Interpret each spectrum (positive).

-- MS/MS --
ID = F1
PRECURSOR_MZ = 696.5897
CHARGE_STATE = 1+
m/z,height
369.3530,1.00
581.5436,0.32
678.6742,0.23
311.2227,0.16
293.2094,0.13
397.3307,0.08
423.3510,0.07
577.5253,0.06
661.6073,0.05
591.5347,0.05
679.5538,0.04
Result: Likely formula C45H74O4 ([M+NH4]+, ion C45H78NO4+). Confidence 0.92. Retention 9.0 min.
Fragment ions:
- 293.2094 C18H29O3+
- 311.2227 C18H31O4+
- 369.3530 C27H45+
- 397.3307 C24H45O4+
- 591.5347 C38H71O4+ (C7H7N lost)

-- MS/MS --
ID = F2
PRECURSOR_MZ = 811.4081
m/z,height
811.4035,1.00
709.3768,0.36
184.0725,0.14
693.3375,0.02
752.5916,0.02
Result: No confident match or formula. Retention 9.0 min.

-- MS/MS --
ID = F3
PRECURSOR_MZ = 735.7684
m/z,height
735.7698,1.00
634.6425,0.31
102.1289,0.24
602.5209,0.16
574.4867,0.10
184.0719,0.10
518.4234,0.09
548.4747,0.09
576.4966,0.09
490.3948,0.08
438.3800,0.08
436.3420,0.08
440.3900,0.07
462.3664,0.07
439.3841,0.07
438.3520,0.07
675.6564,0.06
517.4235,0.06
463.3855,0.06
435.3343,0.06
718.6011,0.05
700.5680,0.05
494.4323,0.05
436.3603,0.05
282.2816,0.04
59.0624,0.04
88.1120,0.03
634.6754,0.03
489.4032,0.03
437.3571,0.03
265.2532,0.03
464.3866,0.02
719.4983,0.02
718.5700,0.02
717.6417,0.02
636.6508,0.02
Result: Not annotated. Retention 9.0 min.

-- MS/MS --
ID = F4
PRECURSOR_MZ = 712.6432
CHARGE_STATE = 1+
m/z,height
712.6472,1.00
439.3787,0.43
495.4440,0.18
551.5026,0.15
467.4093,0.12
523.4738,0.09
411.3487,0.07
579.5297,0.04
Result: triacylglycerol; TG 40:0; C43H82O6; [M+NH4]+. Sum composition; the individual chains are not resolved. Retention 9.5 min.
Fragment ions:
- 411.3487 C25H47O4+
- 439.3787 C27H51O4+
- 467.4093 C29H55O4+
- 523.4738 C33H63O4+ (C10H23NO2 lost)
- 551.5026 C35H67O4+ (C8H19NO2 lost)
- 712.6472 C43H86NO6+ (precursor)

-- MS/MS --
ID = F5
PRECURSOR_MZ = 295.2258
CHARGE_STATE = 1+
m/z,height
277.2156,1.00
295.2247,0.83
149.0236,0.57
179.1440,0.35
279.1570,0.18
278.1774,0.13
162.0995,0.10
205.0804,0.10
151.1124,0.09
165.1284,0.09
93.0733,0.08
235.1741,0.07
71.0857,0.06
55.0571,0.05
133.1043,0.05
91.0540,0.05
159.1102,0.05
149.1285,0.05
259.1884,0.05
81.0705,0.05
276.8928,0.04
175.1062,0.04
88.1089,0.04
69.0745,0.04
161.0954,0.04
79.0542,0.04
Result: The ion is C18H31O3+. Confidence 0.97. Retention 9.4 min.
Fragment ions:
- 71.0857 C5H11+
- 79.0542 C6H7+
- 81.0705 C6H9+
- 91.0540 C7H7+
- 151.1124 C10H15O+ (C8H16O2 lost)
- 161.0954 C11H13O+ (C7H18O2 lost)
- 179.1440 C12H19O+ (C6H12O2 lost)
- 277.2156 C18H29O2+ (H2O lost)
- 295.2247 C18H31O3+ (precursor)

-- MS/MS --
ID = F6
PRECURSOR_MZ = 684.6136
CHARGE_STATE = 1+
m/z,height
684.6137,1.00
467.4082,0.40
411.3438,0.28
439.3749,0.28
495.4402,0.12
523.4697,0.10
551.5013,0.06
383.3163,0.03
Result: Lipid: TG 38:0 (C41H78O6, [M+NH4]+). Sum composition; the individual chains are not resolved. Retention 9.1 min.
Fragment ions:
- 383.3163 C23H43O4+
- 467.4082 C29H55O4+
- 495.4402 C31H59O4+ (C10H23NO2 lost)
- 523.4697 C33H63O4+ (C8H19NO2 lost)
- 551.5013 C35H67O4+ (C6H15NO2 lost)
- 684.6137 C41H82NO6+ (precursor)

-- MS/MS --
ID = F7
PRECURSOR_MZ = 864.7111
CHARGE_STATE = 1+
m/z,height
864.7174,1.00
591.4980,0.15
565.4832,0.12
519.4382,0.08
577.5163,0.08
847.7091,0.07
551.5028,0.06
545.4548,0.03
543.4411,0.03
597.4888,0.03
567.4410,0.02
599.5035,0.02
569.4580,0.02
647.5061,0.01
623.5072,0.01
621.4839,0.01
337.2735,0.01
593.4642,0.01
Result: Level 4: C55H94NO6+. Retention 9.5 min.
Fragment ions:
- 337.2735 C21H37O3+
- 519.4382 C33H59O4+
- 543.4411 C35H59O4+
- 545.4548 C35H61O4+
- 551.5028 C35H67O4+
- 565.4832 C35H65O5+
- 567.4410 C37H59O4+
- 569.4580 C37H61O4+
- 577.5163 C37H69O4+
- 591.4980 C37H67O5+
- 597.4888 C39H65O4+
- 599.5035 C39H67O4+
- 621.4839 C41H65O4+
- 647.5061 C43H67O4+
- 847.7091 C55H93NO5+•

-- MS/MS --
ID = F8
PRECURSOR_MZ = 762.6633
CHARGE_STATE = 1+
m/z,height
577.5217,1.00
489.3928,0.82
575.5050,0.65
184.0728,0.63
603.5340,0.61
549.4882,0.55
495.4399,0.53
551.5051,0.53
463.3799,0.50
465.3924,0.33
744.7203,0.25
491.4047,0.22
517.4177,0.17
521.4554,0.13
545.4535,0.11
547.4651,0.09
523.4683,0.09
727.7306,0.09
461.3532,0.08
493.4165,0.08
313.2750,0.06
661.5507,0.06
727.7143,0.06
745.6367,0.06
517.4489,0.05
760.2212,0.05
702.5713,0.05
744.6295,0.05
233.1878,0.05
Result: [M+NH4]+ of TG 44:3, C47H84O6 (rule-based lipid annotation). Sum composition; the individual chains are not resolved. Retention 9.4 min.
Fragment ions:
- 313.2750 C19H37O3+
- 463.3799 C29H51O4+
- 465.3924 C29H53O4+
- 489.3928 C31H53O4+
- 495.4399 C31H59O4+
- 521.4554 C33H61O4+
- 545.4535 C35H61O4+
- 549.4882 C35H65O4+
- 551.5051 C35H67O4+
- 575.5050 C37H67O4+ (C10H21NO2 lost)
- 577.5217 C37H69O4+ (C10H19NO2 lost)
- 603.5340 C39H71O4+ (C8H17NO2 lost)
- 745.6367 C47H85O6+ (NH3 lost)

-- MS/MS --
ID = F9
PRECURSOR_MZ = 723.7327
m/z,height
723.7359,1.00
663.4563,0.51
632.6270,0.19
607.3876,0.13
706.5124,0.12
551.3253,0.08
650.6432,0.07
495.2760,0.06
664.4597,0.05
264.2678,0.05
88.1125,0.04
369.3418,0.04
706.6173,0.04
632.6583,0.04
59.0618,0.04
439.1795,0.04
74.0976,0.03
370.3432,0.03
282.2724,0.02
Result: Not annotated. Retention 8.9 min.

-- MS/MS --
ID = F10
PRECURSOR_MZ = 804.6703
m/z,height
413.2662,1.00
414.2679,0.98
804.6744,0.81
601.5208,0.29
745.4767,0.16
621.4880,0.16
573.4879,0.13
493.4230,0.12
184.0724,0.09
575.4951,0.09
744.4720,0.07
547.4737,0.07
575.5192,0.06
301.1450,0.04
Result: Unknown. Retention 9.0 min.

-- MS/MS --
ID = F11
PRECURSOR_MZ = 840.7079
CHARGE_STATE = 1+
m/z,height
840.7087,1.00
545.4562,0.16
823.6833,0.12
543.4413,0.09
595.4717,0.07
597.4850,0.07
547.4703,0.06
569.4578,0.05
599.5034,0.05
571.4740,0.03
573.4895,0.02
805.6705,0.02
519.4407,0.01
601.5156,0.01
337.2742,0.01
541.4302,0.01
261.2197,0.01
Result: triacylglycerol; TG 50:6; C53H90O6; [M+NH4]+. Retention 9.5 min.
Fragment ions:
- 261.2197 C18H29O+
- 337.2742 C21H37O3+
- 519.4407 C33H59O4+
- 543.4413 C35H59O4+
- 545.4562 C35H61O4+
- 547.4703 C35H63O4+
- 569.4578 C37H61O4+
- 571.4740 C37H63O4+
- 573.4895 C37H65O4+
- 595.4717 C39H63O4+
- 597.4850 C39H65O4+
- 599.5034 C39H67O4+
- 601.5156 C39H69O4+
- 805.6705 C53H89O5+ (H2O + NH3 lost)
- 823.6833 C53H91O6+ (NH3 lost)
- 840.7087 C53H94NO6+ (precursor)

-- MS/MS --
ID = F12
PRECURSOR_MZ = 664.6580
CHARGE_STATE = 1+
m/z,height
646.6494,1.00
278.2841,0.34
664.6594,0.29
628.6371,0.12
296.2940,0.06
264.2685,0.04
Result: Likely formula C43H85NO3 ([M+H]+, ion C43H86NO3+). Class: Sphingolipids. Confidence 0.99. Retention 9.0 min.
Fragment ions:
- 264.2685 C18H34N+
- 278.2841 C19H36N+
- 296.2940 C19H38NO+
- 628.6371 C43H82NO+ (2 H2O lost)
- 646.6494 C43H84NO2+ (H2O lost)
- 664.6594 C43H86NO3+ (precursor)

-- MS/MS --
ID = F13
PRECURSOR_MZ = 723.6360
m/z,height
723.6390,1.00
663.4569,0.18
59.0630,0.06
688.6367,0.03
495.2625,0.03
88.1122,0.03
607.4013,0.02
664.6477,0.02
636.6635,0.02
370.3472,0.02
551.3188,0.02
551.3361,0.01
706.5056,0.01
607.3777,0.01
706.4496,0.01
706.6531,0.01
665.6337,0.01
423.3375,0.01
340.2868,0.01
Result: Unassigned. Retention 9.2 min.

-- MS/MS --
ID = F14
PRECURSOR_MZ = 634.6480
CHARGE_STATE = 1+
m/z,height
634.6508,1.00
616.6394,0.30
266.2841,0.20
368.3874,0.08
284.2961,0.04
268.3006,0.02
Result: The ion is C42H84NO2+. Confidence 1.00. Retention 9.0 min.
Fragment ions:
- 266.2841 C18H36N+
- 268.3006 C18H38N+
- 284.2961 C18H38NO+
- 368.3874 C24H50NO+
- 616.6394 C42H82NO+ (H2O lost)
- 634.6508 C42H84NO2+ (precursor)

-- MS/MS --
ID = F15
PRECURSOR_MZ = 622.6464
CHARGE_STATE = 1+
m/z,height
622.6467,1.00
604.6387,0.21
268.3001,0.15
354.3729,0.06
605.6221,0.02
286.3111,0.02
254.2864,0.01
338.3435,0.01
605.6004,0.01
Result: The ion is C41H84NO2+. Confidence 1.00. Retention 9.1 min.
Fragment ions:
- 268.3001 C18H38N+
- 286.3111 C18H40NO+
- 338.3435 C22H44NO+
- 354.3729 C23H48NO+
- 604.6387 C41H82NO+ (H2O lost)
- 605.6221 C41H81O2+ (NH3 lost)
- 622.6467 C41H84NO2+ (precursor)

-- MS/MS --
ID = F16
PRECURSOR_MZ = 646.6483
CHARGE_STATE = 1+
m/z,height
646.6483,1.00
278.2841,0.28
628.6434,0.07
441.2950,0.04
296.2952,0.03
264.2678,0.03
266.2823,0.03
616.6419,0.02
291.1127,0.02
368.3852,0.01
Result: Likely formula C43H85NO3 ([M+H-H2O]+, ion C43H84NO2+). Confidence 0.95. Retention 9.0 min.
Fragment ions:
- 264.2678 C18H34N+
- 266.2823 C18H36N+
- 278.2841 C19H36N+
- 296.2952 C19H38NO+
- 616.6419 C42H82NO+ (CH2O lost)
- 646.6483 C43H84NO2+ (precursor)

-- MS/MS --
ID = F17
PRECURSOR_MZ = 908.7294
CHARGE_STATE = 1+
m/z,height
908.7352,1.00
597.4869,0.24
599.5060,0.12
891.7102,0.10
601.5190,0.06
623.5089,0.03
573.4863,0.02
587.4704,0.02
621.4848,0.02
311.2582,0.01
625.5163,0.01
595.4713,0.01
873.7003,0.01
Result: The ion is C57H98NO7+. Confidence 0.98. Retention 9.4 min.
Fragment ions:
- 311.2582 C19H35O3+
- 573.4863 C37H65O4+
- 595.4713 C39H63O4+
- 597.4869 C39H65O4+
- 601.5190 C39H69O4+
- 621.4848 C41H65O4+
- 623.5089 C37H69NO6+•
- 625.5163 C41H69O4+
- 873.7003 C57H93O6+ (H2O + NH3 lost)
- 891.7102 C57H95O7+ (NH3 lost)
- 908.7352 C57H98NO7+ (precursor)

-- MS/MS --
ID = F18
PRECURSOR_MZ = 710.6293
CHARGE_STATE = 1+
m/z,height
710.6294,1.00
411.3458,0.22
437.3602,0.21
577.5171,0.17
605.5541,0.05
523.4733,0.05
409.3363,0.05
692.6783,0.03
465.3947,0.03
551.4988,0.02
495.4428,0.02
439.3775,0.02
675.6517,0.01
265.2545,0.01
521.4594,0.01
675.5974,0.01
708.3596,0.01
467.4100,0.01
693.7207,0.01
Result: The ion is C43H84NO6+. Confidence 1.00. Retention 9.2 min.
Fragment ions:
- 411.3458 C25H47O4+
- 437.3602 C27H49O4+
- 439.3775 C27H51O4+
- 465.3947 C29H53O4+
- 467.4100 C29H55O4+
- 495.4428 C31H59O4+
- 521.4594 C33H61O4+ (C10H23NO2 lost)
- 523.4733 C33H63O4+ (C10H21NO2 lost)
- 577.5171 C37H69O4+ (C6H15NO2 lost)
- 605.5541 C42H71NO+•
- 710.6294 C43H84NO6+ (precursor)

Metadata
Method: reversed-phase LC-MS QTOF positive mode
Run type: pooled QC
Study: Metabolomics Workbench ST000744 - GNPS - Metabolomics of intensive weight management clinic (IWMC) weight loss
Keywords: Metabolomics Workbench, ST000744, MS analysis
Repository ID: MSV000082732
